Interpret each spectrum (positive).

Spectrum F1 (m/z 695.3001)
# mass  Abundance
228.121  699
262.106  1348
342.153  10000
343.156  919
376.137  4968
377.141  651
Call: No annotation. Retention 2.9 min.

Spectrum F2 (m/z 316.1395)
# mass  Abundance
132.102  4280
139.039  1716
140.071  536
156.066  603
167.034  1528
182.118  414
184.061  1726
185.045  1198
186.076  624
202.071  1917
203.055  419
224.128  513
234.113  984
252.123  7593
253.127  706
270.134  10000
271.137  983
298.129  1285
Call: Likely formula C14H21NO7 ([M+H]+, ion C14H22NO7+). Likely class: Carboxylic acids and derivatives. Retention 2.9 min.

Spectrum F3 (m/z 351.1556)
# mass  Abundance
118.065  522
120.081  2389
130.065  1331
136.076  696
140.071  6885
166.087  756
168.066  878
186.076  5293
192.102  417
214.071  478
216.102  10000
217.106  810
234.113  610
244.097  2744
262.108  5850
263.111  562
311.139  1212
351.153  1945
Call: Likely formula C17H22N2O6 ([M+H]+, ion C17H23N2O6+). Likely class: Carboxylic acids and derivatives. Retention 3.0 min.

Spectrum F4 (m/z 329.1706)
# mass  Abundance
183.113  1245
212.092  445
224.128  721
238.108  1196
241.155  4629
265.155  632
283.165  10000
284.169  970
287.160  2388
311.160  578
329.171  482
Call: Likely formula C15H24N2O6 ([M+H]+, ion C15H25N2O6+). Likely class: Carboxylic acids and derivatives. Retention 3.0 min.

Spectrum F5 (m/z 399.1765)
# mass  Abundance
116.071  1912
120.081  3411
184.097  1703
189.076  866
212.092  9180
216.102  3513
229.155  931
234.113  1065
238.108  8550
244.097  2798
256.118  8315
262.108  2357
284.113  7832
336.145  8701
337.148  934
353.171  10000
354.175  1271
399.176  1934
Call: Likely formula C18H26N2O8 ([M+H]+, ion C18H27N2O8+). Likely class: Carboxylic acids and derivatives. Retention 3.0 min.

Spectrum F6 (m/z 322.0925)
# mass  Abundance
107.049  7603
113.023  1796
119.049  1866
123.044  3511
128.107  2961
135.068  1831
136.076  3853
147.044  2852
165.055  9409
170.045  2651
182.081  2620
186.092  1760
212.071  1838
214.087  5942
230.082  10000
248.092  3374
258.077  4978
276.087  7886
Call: Composition C15H16NO7+; not identified further. Likely class: Carboxylic acids and derivatives. Retention 3.1 min.

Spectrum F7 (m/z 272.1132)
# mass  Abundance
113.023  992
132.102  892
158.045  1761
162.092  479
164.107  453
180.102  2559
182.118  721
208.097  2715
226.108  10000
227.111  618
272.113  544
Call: Composition C12H18NO6+; not identified further. Likely class: Carboxylic acids and derivatives. Retention 3.1 min.

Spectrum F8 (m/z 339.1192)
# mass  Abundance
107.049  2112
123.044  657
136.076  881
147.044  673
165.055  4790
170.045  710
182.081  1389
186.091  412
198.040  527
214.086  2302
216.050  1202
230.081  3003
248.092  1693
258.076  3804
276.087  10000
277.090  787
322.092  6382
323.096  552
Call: Composition C15H19N2O7+; not identified further. Likely class: Carboxylic acids and derivatives. Retention 3.0 min.

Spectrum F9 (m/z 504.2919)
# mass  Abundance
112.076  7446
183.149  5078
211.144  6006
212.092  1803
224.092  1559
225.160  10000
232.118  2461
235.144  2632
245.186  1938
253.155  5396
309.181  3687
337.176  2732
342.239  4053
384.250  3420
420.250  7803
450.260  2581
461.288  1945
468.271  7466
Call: Likely formula C23H41N3O9 ([M+H]+, ion C23H42N3O9+). Retention 3.1 min.

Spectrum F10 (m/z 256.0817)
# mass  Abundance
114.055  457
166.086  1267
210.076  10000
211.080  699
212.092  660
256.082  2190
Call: Composition C11H14NO6+; not identified further. Likely class: Carboxylic acids and derivatives. Retention 2.8 min.

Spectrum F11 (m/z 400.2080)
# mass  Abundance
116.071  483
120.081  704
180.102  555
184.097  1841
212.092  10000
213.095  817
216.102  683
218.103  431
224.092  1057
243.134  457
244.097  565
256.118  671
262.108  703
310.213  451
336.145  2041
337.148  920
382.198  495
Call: Best ion formula, uncertain: C18H30N3O7+. Retention 2.9 min.

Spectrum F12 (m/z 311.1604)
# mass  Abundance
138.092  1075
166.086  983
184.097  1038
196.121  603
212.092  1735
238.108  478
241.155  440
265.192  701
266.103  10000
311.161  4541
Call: Best ion formula, uncertain: C15H23N2O5+. Retention 2.7 min.

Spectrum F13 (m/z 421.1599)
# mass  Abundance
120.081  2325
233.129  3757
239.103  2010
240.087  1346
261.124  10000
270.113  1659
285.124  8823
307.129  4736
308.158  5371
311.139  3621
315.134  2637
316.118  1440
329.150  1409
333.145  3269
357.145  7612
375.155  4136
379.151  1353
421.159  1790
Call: Likely formula C20H24N2O8 ([M+H]+, ion C20H25N2O8+). Likely class: Carboxylic acids and derivatives. Retention 2.7 min.

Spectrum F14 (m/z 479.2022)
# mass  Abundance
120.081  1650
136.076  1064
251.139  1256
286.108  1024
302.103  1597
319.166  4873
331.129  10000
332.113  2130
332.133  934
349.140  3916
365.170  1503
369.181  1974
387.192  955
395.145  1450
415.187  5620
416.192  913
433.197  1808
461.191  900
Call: Best ion formula, uncertain: C23H31N2O9+. Retention 3.1 min.

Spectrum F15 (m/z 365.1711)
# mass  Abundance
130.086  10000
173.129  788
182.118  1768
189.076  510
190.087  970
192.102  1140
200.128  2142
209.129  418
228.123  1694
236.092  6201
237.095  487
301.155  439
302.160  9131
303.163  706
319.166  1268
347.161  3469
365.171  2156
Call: Likely formula C18H24N2O6 ([M+H]+, ion C18H25N2O6+). Retention 2.8 min.

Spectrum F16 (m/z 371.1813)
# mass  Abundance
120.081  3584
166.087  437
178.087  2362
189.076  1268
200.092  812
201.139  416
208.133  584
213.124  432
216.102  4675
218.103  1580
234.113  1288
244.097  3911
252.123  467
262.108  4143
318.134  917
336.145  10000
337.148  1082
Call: Likely formula C17H23NO7 ([M+NH4]+, ion C17H27N2O7+). Likely class: Carboxylic acids and derivatives. Retention 2.9 min.

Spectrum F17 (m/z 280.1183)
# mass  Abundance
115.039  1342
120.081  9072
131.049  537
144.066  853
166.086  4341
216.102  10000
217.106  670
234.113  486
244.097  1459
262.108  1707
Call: Likely formula C14H17NO5 ([M+H]+, ion C14H18NO5+). Retention 3.0 min.
Chance of each structure for C14H17NO5 [M+H]+: 5-[[(1S)-1-carboxy-2-phenylethyl]amino]-5-oxopentanoic acid, O=C(O)CCCC(=O)NC(Cc1ccccc1)C(=O)O: 14%; CC(CC(=O)NC(Cc1ccccc1)C(=O)O)C(=O)O (in silico): 4%; CC(CC(=O)O)C(=O)NC(Cc1ccccc1)C(=O)O (in silico): 4%; other: 78%

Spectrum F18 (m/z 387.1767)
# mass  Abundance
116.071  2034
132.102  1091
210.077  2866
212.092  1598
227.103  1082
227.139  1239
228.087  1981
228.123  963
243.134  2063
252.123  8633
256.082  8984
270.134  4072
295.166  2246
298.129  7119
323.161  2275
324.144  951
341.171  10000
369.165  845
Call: Likely formula C17H26N2O8 ([M+H]+, ion C17H27N2O8+). Likely class: Carboxylic acids and derivatives. Retention 3.0 min.

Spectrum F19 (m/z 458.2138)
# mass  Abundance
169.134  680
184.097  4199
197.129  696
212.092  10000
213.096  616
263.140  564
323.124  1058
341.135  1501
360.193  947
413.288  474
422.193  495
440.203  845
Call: Likely formula C20H31N3O9 ([M+H]+, ion C20H32N3O9+). Likely class: Carboxylic acids and derivatives. Retention 2.7 min.

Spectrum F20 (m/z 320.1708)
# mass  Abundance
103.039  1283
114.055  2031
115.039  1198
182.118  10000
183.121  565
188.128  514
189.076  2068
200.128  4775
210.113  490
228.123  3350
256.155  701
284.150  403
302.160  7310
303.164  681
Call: Likely formula C14H25NO7 ([M+H]+, ion C14H26NO7+). Retention 2.8 min.

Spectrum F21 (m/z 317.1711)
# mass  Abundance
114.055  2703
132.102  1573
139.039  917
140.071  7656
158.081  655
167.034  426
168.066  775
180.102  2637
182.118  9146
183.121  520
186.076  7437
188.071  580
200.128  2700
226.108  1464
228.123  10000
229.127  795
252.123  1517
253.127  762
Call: Likely formula C14H24N2O6 ([M+H]+, ion C14H25N2O6+). Retention 2.7 min.

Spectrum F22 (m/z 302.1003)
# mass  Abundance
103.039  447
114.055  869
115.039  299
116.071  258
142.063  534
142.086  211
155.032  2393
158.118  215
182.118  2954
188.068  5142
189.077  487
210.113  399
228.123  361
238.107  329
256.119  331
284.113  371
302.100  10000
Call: Likely formula C14H17NO5 ([M+Na]+, ion C14H17NNaO5+). Likely class: Carboxylic acids and derivatives. Retention 3.0 min.

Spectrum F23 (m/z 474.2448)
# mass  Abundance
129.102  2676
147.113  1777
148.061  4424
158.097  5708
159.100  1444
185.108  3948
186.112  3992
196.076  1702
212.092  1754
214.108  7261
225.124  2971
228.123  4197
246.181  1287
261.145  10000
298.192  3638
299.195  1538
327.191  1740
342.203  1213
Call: Likely formula C21H35N3O9 ([M+H]+, ion C21H36N3O9+). Retention 3.0 min.

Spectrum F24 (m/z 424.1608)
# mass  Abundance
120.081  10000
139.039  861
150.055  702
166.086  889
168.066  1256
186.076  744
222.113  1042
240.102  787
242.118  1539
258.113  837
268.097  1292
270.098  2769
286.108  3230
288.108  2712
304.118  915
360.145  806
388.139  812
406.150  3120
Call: Composition C20H26NO9+; not identified further. Likely class: Carboxylic acids and derivatives. Retention 3.1 min.

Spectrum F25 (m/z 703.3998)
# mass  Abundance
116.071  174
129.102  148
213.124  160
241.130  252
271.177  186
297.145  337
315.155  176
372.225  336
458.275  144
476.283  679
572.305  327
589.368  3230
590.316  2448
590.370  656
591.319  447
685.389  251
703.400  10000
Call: Not annotated. Retention 3.0 min.

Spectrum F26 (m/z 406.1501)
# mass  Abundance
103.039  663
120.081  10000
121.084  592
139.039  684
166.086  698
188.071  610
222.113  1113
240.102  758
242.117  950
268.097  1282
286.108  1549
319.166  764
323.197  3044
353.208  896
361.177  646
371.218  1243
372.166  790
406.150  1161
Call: Composition C20H24NO8+; not identified further. Likely class: Carboxylic acids and derivatives. Retention 2.9 min.

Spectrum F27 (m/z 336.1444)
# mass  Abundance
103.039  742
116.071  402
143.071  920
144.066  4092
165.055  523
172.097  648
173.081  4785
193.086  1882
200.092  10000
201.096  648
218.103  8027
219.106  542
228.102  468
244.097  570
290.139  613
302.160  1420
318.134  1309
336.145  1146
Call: Likely formula C17H21NO6 ([M+H]+, ion C17H22NO6+). Retention 2.8 min.

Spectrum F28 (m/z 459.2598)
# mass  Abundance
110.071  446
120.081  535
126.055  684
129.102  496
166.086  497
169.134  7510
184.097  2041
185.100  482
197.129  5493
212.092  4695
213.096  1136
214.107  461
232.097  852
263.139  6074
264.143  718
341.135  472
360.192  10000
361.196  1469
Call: Likely formula C24H34N4O5 ([M+H]+, ion C24H35N4O5+). Likely class: Polypeptides. Retention 2.8 min.
Chance of each structure for C24H34N4O5 [M+H]+: CC(C)C(N)C(=O)N1CCCC1C(=O)N1CCCC1C(=O)NC(Cc1ccccc1)C(=O)O (in silico): 16%; other: 84%

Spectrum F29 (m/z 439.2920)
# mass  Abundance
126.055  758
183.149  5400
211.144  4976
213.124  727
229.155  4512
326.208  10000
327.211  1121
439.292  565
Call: Likely formula C22H38N4O5 ([M+H]+, ion C22H39N4O5+). Likely class: Polypeptides. Retention 2.8 min.
Chance of each structure for C22H38N4O5 [M+H]+: CC(C)CC(N)C(=O)N1CCCC1C(=O)N1CCCC1C(=O)NC(CC(C)C)C(=O)O: 9%; CCC(C)C(N)C(=O)N1CCCC1C(=O)N1CCCC1C(=O)NC(CC(C)C)C(=O)O (in silico): 7%; CCC(C)C(NC(=O)C1CCCN1C(=O)C1CCCN1C(=O)C(N)CC(C)C)C(=O)O (in silico): 4%; CCC(C)C(N)C(=O)N1CCCC1C(=O)N1CCCC1C(=O)NC(C(=O)O)C(C)CC (in silico): 4%; other: 76%

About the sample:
Sample origin: Bradyrhizobium sp. CF659
Acquired on: Q Exactive
Extract: methanol-water (1:1)
Material: culture supernatant
Medium: R2A
Strain: Bradyrhizobium sp. CF659
Method: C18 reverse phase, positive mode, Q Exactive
Title: Populus trees 153 microbial isolates
